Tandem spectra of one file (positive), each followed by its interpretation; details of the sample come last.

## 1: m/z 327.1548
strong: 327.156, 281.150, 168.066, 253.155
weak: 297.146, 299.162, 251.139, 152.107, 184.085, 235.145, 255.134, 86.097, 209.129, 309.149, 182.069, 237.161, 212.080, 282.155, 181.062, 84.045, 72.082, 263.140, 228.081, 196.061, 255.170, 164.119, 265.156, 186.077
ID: Likely formula C15H22N2O6 ([M+H]+, ion C15H23N2O6+). Class: Carboxylic acids and derivatives. Retention time: 8.7 min.
Peak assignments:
  m/z 86.097 C5H12N+
  m/z 152.107 C9H14NO+ (C6H9NO5 lost)
  m/z 168.066 C8H10NO3+ (C7H13NO3 lost)
  m/z 184.085 C8H12N2O3+•
  m/z 209.129 C11H17N2O2+ (C4H6O4 lost)
  m/z 235.145 C13H19N2O2+ (C2H4O4 lost)
  m/z 237.161 C13H21N2O2+ (C2H2O4 lost)
  m/z 251.139 C13H19N2O3+ (C2H4O3 lost)
  m/z 253.155 C13H21N2O3+ (C2H2O3 lost)
  m/z 255.134 C12H19N2O4+ (C3H4O2 lost)
  m/z 281.150 C14H21N2O4+ (CH2O2 lost)
  m/z 297.146 C14H21N2O5+ (CH2O lost)
  m/z 299.162 C14H23N2O5+ (CO lost)
  m/z 327.156 C15H23N2O6+ precursor

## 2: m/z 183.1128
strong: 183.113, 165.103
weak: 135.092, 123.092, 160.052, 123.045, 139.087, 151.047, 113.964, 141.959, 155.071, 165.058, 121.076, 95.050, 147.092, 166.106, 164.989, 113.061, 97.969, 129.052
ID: Composition C9H15N2O2+; not identified further. Retention time: 8.8 min.
Peak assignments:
  m/z 123.045 C7H7O2+ (C2H8N2 lost)
  m/z 123.092 C7H11N2+ (C2H4O2 lost)
  m/z 135.092 C8H11N2+ (CH4O2 lost)
  m/z 139.087 C7H11N2O+ (C2H4O lost)
  m/z 165.103 C9H13N2O+ (H2O lost)
  m/z 183.113 C9H15N2O2+ precursor

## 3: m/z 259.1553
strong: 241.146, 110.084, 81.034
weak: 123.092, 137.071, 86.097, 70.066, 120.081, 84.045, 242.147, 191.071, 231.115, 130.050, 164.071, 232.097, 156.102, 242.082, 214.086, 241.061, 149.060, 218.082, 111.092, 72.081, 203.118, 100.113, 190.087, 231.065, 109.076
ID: Not annotated. Retention time: 8.5 min.

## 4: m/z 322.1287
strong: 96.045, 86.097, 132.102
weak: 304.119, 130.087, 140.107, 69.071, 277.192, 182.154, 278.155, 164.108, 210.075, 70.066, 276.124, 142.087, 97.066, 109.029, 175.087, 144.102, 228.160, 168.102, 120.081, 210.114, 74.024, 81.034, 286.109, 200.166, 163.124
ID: Likely formula C16H19NO6 ([M+H]+, ion C16H20NO6+). Retention time: 8.6 min.
Peak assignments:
  m/z 69.071 C5H9+
  m/z 70.066 C4H8N+
  m/z 86.097 C5H12N+
  m/z 96.045 C5H6NO+
  m/z 97.066 C6H9O+
  m/z 130.087 C6H12NO2+ (C10H8O4 lost)
  m/z 132.102 C6H14NO2+ (C10H6O4 lost)
  m/z 140.107 C8H14NO+ (C8H6O5 lost)
  m/z 142.087 C7H12NO2+ (C9H8O4 lost)
  m/z 164.108 C10H14NO+ (C6H6O5 lost)
  m/z 276.124 C15H18NO4+ (CH2O2 lost)
  m/z 304.119 C16H18NO5+ (H2O lost)

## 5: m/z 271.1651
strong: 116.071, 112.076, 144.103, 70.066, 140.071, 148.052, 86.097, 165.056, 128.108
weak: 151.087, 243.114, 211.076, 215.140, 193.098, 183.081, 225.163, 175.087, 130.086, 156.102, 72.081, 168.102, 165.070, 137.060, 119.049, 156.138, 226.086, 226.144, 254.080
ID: Likely formula C13H22N2O4 ([M+H]+, ion C13H23N2O4+). Class: Carboxylic acids and derivatives. Retention time: 8.6 min.
Peak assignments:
  m/z 70.066 C4H8N+
  m/z 72.081 C4H10N+ (C9H13NO4 lost)
  m/z 86.097 C5H12N+ (C8H11NO4 lost)
  m/z 112.076 C6H10NO+ (C7H13NO3 lost)
  m/z 116.071 C5H10NO2+ (C8H13NO2 lost)
  m/z 119.049 C8H7O+ (C5H16N2O3 lost)
  m/z 128.108 C7H14NO+ (C6H9NO3 lost)
  m/z 130.086 C6H12NO2+ (C7H11NO2 lost)
  m/z 137.060 C8H9O2+ (C5H14N2O2 lost)
  m/z 140.071 C7H10NO2+ (C6H13NO2 lost)
  m/z 144.103 C7H14NO2+ (C6H9NO2 lost)
  m/z 148.052 C9H8O2+•
  m/z 151.087 C8H11N2O+ (C5H12O3 lost)
  m/z 156.102 C8H14NO2+ (C5H9NO2 lost)
  m/z 156.138 C9H18NO+ (C4H5NO3 lost)
  m/z 168.102 C9H14NO2+ (C4H9NO2 lost)
  m/z 175.087 C10H11N2O+ (C3H12O3 lost)
  m/z 193.098 C10H13N2O2+ (C3H10O2 lost)
  m/z 215.140 C10H19N2O3+ (C3H4O lost)

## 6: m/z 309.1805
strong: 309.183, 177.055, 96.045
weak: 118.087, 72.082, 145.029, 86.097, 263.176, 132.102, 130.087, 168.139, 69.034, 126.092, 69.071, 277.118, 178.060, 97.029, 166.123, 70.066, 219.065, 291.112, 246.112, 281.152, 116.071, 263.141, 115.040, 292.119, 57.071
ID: Composition C16H25N2O4+; not identified further. Retention time: 8.9 min.
Peak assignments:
  m/z 69.034 C4H5O+
  m/z 69.071 C5H9+
  m/z 70.066 C4H8N+
  m/z 72.082 C4H10N+
  m/z 86.097 C5H12N+
  m/z 96.045 C5H6NO+
  m/z 97.029 C5H5O2+
  m/z 118.087 C5H12NO2+ (C11H13NO2 lost)
  m/z 126.092 C7H12NO+ (C9H13NO3 lost)
  m/z 130.087 C6H12NO2+ (C10H13NO2 lost)
  m/z 132.102 C6H14NO2+ (C10H11NO2 lost)
  m/z 145.029 C9H5O2+ (C7H20N2O2 lost)
  m/z 166.123 C10H16NO+ (C6H9NO3 lost)
  m/z 168.139 C10H18NO+ (C6H7NO3 lost)
  m/z 177.055 C10H9O3+ (C6H16N2O lost)
  m/z 263.176 C15H23N2O2+ (CH2O2 lost)
  m/z 309.183 C16H25N2O4+ precursor

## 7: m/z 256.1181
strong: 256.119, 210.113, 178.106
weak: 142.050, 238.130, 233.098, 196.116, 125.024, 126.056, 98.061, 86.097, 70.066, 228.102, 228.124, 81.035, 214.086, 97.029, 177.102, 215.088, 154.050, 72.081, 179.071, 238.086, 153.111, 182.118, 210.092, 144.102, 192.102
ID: Likely formula C12H17NO5 ([M+H]+, ion C12H18NO5+). Retention time: 8.6 min.
Peak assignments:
  m/z 70.066 C4H8N+ (C8H10O5 lost)
  m/z 72.081 C4H10N+ (C8H8O5 lost)
  m/z 81.035 C5H5O+ (C7H13NO4 lost)
  m/z 86.097 C5H12N+ (C7H6O5 lost)
  m/z 97.029 C5H5O2+ (C7H13NO3 lost)
  m/z 98.061 C5H8NO+ (C7H10O4 lost)
  m/z 125.024 C6H5O3+ (C6H13NO2 lost)
  m/z 126.056 C6H8NO2+ (C6H10O3 lost)
  m/z 142.050 C6H8NO3+ (C6H10O2 lost)
  m/z 144.102 C7H14NO2+ (C5H4O3 lost)
  m/z 154.050 C7H8NO3+ (C5H10O2 lost)
  m/z 179.071 C10H11O3+ (C2H7NO2 lost)
  m/z 182.118 C10H16NO2+ (C2H2O3 lost)
  m/z 192.102 C11H14NO2+ (CH2O2 + H2O lost)
  m/z 210.113 C11H16NO3+ (CH2O2 lost)
  m/z 228.124 C11H18NO4+ (CO lost)
  m/z 256.119 C12H18NO5+ precursor

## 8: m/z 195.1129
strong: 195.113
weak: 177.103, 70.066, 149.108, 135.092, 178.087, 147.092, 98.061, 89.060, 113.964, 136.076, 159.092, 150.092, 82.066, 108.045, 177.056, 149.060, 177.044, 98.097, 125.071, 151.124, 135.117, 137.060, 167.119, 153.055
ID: Composition C10H15N2O2+; not identified further. Retention time: 8.7 min.
Peak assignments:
  m/z 70.066 C4H8N+ (C6H7NO2 lost)
  m/z 82.066 C5H8N+ (C5H7NO2 lost)
  m/z 98.061 C5H8NO+ (C5H7NO lost)
  m/z 98.097 C6H12N+ (C4H3NO2 lost)
  m/z 108.045 C6H6NO+ (C4H9NO lost)
  m/z 125.071 C6H9N2O+ (C4H6O lost)
  m/z 135.092 C8H11N2+ (C2H4O2 lost)
  m/z 136.076 C8H10NO+ (C2H5NO lost)
  m/z 137.060 C8H9O2+ (C2H6N2 lost)
  m/z 147.092 C9H11N2+ (CH4O2 lost)
  m/z 149.060 C9H9O2+ (CH6N2 lost)
  m/z 149.108 C9H13N2+ (CH2O2 lost)
  m/z 150.092 C9H12NO+ (CH3NO lost)
  m/z 151.124 C9H15N2+ (CO2 lost)
  m/z 159.092 C10H11N2+ (2 H2O lost)
  m/z 167.119 C9H15N2O+ (CO lost)
  m/z 177.103 C10H13N2O+ (H2O lost)
  m/z 178.087 C10H12NO2+ (NH3 lost)
  m/z 195.113 C10H15N2O2+ precursor

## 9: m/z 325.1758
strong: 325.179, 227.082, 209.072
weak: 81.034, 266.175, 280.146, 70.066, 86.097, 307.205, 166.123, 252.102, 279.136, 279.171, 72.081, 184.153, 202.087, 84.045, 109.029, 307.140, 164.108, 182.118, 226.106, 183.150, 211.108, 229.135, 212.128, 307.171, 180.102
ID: No annotation. Retention time: 8.7 min.

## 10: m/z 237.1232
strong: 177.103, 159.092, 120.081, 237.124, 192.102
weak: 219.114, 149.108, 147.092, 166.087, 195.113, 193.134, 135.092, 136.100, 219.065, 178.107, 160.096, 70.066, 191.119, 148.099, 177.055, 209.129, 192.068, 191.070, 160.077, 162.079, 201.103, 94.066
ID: Composition C12H17N2O3+; not identified further. Retention time: 8.8 min.
Peak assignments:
  m/z 120.081 C8H10N+ (C4H7NO3 lost)
  m/z 147.092 C9H11N2+ (C3H6O3 lost)
  m/z 149.108 C9H13N2+ (C3H4O3 lost)
  m/z 159.092 C10H11N2+ (C2H6O3 lost)
  m/z 166.087 C9H12NO2+ (C3H5NO lost)
  m/z 177.103 C10H13N2O+ (C2H4O2 lost)
  m/z 192.102 C11H14NO2+ (CH3NO lost)
  m/z 193.134 C11H17N2O+ (CO2 lost)
  m/z 195.113 C10H15N2O2+ (C2H2O lost)
  m/z 219.114 C12H15N2O2+ (H2O lost)
  m/z 237.124 C12H17N2O3+ precursor

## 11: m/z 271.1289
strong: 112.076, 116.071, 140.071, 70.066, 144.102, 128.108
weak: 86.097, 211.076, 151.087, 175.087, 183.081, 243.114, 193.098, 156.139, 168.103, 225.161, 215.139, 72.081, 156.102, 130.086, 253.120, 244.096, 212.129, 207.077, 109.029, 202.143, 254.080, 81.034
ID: Likely formula C12H18N2O5 ([M+H]+, ion C12H19N2O5+). Class: Carboxylic acids and derivatives. Retention time: 8.6 min.
Peak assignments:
  m/z 70.066 C4H8N+
  m/z 72.081 C4H10N+ (C8H9NO5 lost)
  m/z 81.034 C5H5O+ (C7H14N2O4 lost)
  m/z 86.097 C5H12N+ (C7H7NO5 lost)
  m/z 109.029 C6H5O2+ (C6H14N2O3 lost)
  m/z 112.076 C6H10NO+ (C6H9NO4 lost)
  m/z 116.071 C5H10NO2+ (C7H9NO3 lost)
  m/z 128.108 C7H14NO+ (C5H5NO4 lost)
  m/z 130.086 C6H12NO2+ (C6H7NO3 lost)
  m/z 140.071 C7H10NO2+ (C5H9NO3 lost)
  m/z 144.102 C7H14NO2+ (C5H5NO3 lost)
  m/z 151.087 C8H11N2O+ (C4H8O4 lost)
  m/z 156.102 C8H14NO2+ (C4H5NO3 lost)
  m/z 156.139 C9H18NO+ (C3HNO4 lost)
  m/z 168.103 C9H14NO2+ (C3H5NO3 lost)
  m/z 175.087 C10H11N2O+ (C2H8O4 lost)
  m/z 193.098 C10H13N2O2+ (C2H6O3 lost)
  m/z 207.077 C10H11N2O3+ (C2H8O2 lost)
  m/z 212.129 C11H18NO3+ (CHNO2 lost)
  m/z 215.139 C10H19N2O3+ (C2O2 lost)
  m/z 253.120 C12H17N2O4+ (H2O lost)

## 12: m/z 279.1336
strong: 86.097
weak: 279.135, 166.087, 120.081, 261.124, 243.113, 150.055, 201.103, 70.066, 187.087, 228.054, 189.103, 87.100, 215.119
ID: Composition C14H19N2O4+; not identified further. May be an in-source fragment. Retention time: 8.8 min.
Peak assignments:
  m/z 86.097 C5H12N+ (C9H7NO4 lost)
  m/z 120.081 C8H10N+ (C6H9NO4 lost)
  m/z 166.087 C9H12NO2+ (C5H7NO2 lost)
  m/z 243.113 C14H15N2O2+ (2 H2O lost)
  m/z 261.124 C14H17N2O3+ (H2O lost)
  m/z 279.135 C14H19N2O4+ precursor

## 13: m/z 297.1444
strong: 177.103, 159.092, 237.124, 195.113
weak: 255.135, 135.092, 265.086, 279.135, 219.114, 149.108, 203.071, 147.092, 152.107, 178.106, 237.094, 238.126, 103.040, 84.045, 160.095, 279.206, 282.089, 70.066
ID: Composition C14H21N2O5+; not identified further. Retention time: 8.6 min.
Peak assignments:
  m/z 135.092 C8H11N2+ (C6H10O5 lost)
  m/z 149.108 C9H13N2+ (C5H8O5 lost)
  m/z 159.092 C10H11N2+ (C4H10O5 lost)
  m/z 177.103 C10H13N2O+ (C4H8O4 lost)
  m/z 195.113 C10H15N2O2+ (C4H6O3 lost)
  m/z 219.114 C12H15N2O2+ (C2H6O3 lost)
  m/z 237.124 C12H17N2O3+ (C2H4O2 lost)
  m/z 255.135 C12H19N2O4+ (C2H2O lost)
  m/z 279.135 C14H19N2O4+ (H2O lost)

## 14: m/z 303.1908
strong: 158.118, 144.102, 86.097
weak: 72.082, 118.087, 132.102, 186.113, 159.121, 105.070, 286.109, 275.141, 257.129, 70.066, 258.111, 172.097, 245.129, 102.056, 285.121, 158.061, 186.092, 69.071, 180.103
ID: Likely formula C14H26N2O5 ([M+H]+, ion C14H27N2O5+). Retention time: 8.8 min.
Peak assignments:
  m/z 72.082 C4H10N+
  m/z 86.097 C5H12N+
  m/z 118.087 C5H12NO2+ (C9H15NO3 lost)
  m/z 132.102 C6H14NO2+ (C8H13NO3 lost)
  m/z 144.102 C7H14NO2+ (C7H13NO3 lost)
  m/z 158.118 C8H16NO2+ (C6H11NO3 lost)
  m/z 186.113 C9H16NO3+ (C5H11NO2 lost)

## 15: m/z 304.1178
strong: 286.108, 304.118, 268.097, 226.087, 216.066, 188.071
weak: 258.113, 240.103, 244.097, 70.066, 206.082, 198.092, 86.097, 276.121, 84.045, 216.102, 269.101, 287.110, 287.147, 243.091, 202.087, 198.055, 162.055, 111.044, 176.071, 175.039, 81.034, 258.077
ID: Composition C16H18NO5+; not identified further. Retention time: 8.6 min.
Peak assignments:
  m/z 70.066 C4H8N+
  m/z 84.045 C4H6NO+
  m/z 86.097 C5H12N+
  m/z 162.055 C9H8NO2+ (C7H10O3 lost)
  m/z 188.071 C11H10NO2+ (C5H8O3 lost)
  m/z 198.055 C12H8NO2+ (C4H10O3 lost)
  m/z 198.092 C13H12NO+ (C3H6O4 lost)
  m/z 202.087 C12H12NO2+ (C4H6O3 lost)
  m/z 206.082 C11H12NO3+ (C5H6O2 lost)
  m/z 216.066 C12H10NO3+ (C4H8O2 lost)
  m/z 226.087 C14H12NO2+ (C2H6O3 lost)
  m/z 240.103 C15H14NO2+ (CH2O2 + H2O lost)
  m/z 244.097 C14H14NO3+ (C2H4O2 lost)
  m/z 268.097 C16H14NO3+ (2 H2O lost)
  m/z 286.108 C16H16NO4+ (H2O lost)
  m/z 304.118 C16H18NO5+ precursor

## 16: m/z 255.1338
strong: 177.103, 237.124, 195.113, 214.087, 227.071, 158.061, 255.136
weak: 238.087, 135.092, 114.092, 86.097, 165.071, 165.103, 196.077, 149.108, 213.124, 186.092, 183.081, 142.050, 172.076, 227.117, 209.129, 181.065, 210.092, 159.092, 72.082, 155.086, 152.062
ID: Likely formula C12H18N2O4 ([M+H]+, ion C12H19N2O4+). Retention time: 8.8 min.
Peak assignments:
  m/z 72.082 C4H10N+ (C8H9NO4 lost)
  m/z 86.097 C5H12N+ (C7H7NO4 lost)
  m/z 114.092 C6H12NO+ (C6H7NO3 lost)
  m/z 135.092 C8H11N2+ (C4H8O4 lost)
  m/z 142.050 C6H8NO3+ (C6H11NO lost)
  m/z 149.108 C9H13N2+ (C3H6O4 lost)
  m/z 158.061 C10H8NO+ (C2H11NO3 lost)
  m/z 159.092 C10H11N2+ (C2H8O4 lost)
  m/z 165.103 C9H13N2O+ (C3H6O3 lost)
  m/z 172.076 C11H10NO+ (CH9NO3 lost)
  m/z 177.103 C10H13N2O+ (C2H6O3 lost)
  m/z 195.113 C10H15N2O2+ (C2H4O2 lost)
  m/z 209.129 C11H17N2O2+ (CH2O2 lost)
  m/z 213.124 C10H17N2O3+ (C2H2O lost)
  m/z 237.124 C12H17N2O3+ (H2O lost)
  m/z 255.136 C12H19N2O4+ precursor

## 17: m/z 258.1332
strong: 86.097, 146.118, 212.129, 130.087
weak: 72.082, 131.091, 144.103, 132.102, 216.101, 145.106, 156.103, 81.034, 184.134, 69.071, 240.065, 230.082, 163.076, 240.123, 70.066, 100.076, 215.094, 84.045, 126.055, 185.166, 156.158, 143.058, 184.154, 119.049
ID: Likely formula C12H19NO5 ([M+H]+, ion C12H20NO5+). Class: Carboxylic acids and derivatives. Retention time: 8.7 min.
Peak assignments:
  m/z 69.071 C5H9+ (C7H11NO5 lost)
  m/z 70.066 C4H8N+ (C8H12O5 lost)
  m/z 72.082 C4H10N+ (C8H10O5 lost)
  m/z 81.034 C5H5O+ (C7H15NO4 lost)
  m/z 84.045 C4H6NO+ (C8H14O4 lost)
  m/z 86.097 C5H12N+ (C7H8O5 lost)
  m/z 100.076 C5H10NO+ (C7H10O4 lost)
  m/z 119.049 C8H7O+ (C4H13NO4 lost)
  m/z 126.055 C6H8NO2+ (C6H12O3 lost)
  m/z 130.087 C6H12NO2+ (C6H8O3 lost)
  m/z 132.102 C6H14NO2+ (C6H6O3 lost)
  m/z 144.103 C7H14NO2+ (C5H6O3 lost)
  m/z 146.118 C7H16NO2+ (C5H4O3 lost)
  m/z 156.103 C8H14NO2+ (C4H6O3 lost)
  m/z 163.076 C10H11O2+ (C2H9NO3 lost)
  m/z 184.134 C10H18NO2+ (C2H2O3 lost)
  m/z 212.129 C11H18NO3+ (CH2O2 lost)
  m/z 240.123 C12H18NO4+ (H2O lost)

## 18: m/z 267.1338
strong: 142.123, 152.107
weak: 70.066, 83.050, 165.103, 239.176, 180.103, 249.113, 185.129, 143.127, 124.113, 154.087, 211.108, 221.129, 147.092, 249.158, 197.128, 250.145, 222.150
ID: Composition C13H19N2O4+; not identified further. Retention time: 8.5 min.
Peak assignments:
  m/z 70.066 C4H8N+ (C9H11NO4 lost)
  m/z 83.050 C5H7O+ (C8H12N2O3 lost)
  m/z 142.123 C8H16NO+ (C5H3NO3 lost)
  m/z 152.107 C9H14NO+ (C4H5NO3 lost)
  m/z 165.103 C9H13N2O+ (C4H6O3 lost)
  m/z 180.103 C10H14NO2+ (C3H5NO2 lost)
  m/z 185.129 C9H17N2O2+ (C4H2O2 lost)

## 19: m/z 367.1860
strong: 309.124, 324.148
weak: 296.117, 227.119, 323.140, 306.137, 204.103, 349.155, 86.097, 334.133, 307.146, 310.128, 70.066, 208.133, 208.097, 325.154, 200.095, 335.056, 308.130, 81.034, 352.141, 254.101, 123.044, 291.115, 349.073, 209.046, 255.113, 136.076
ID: Unknown. Retention time: 8.9 min.

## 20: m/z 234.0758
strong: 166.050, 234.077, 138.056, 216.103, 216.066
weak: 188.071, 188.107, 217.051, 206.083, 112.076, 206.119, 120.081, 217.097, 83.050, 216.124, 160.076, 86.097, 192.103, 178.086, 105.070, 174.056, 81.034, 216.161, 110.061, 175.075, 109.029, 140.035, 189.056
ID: Composition C12H12NO4+; not identified further. Retention time: 8.9 min.
Peak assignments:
  m/z 81.034 C5H5O+ (C7H7NO3 lost)
  m/z 83.050 C5H7O+ (C7H5NO3 lost)
  m/z 105.070 C8H9+ (C4H3NO4 lost)
  m/z 110.061 C6H8NO+ (C6H4O3 lost)
  m/z 120.081 C8H10N+ (C4H2O4 lost)
  m/z 138.056 C7H8NO2+ (C5H4O2 lost)
  m/z 160.076 C10H10NO+ (C2H2O3 lost)
  m/z 166.050 C8H8NO3+ (C4H4O lost)
  m/z 174.056 C10H8NO2+ (C2H4O2 lost)
  m/z 178.086 C10H12NO2+ (C2O2 lost)
  m/z 188.071 C11H10NO2+ (CH2O2 lost)
  m/z 206.083 C11H12NO3+ (CO lost)
  m/z 216.066 C12H10NO3+ (H2O lost)
  m/z 217.051 C12H9O4+ (NH3 lost)
  m/z 234.077 C12H12NO4+ precursor

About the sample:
Source given for the study: cereal vinegar sediment (food)
Instrument: Q Exactive HF-X
Study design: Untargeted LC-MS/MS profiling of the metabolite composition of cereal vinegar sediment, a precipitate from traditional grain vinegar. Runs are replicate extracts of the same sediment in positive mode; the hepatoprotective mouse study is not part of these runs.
Material: cereal vinegar sediment
Method: positive mode, HSS T3, Q Exactive HF-X
Extract: 80% methanol
Title: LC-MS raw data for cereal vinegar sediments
Keywords: cereal vinegar sediment, LC-MS
Accession: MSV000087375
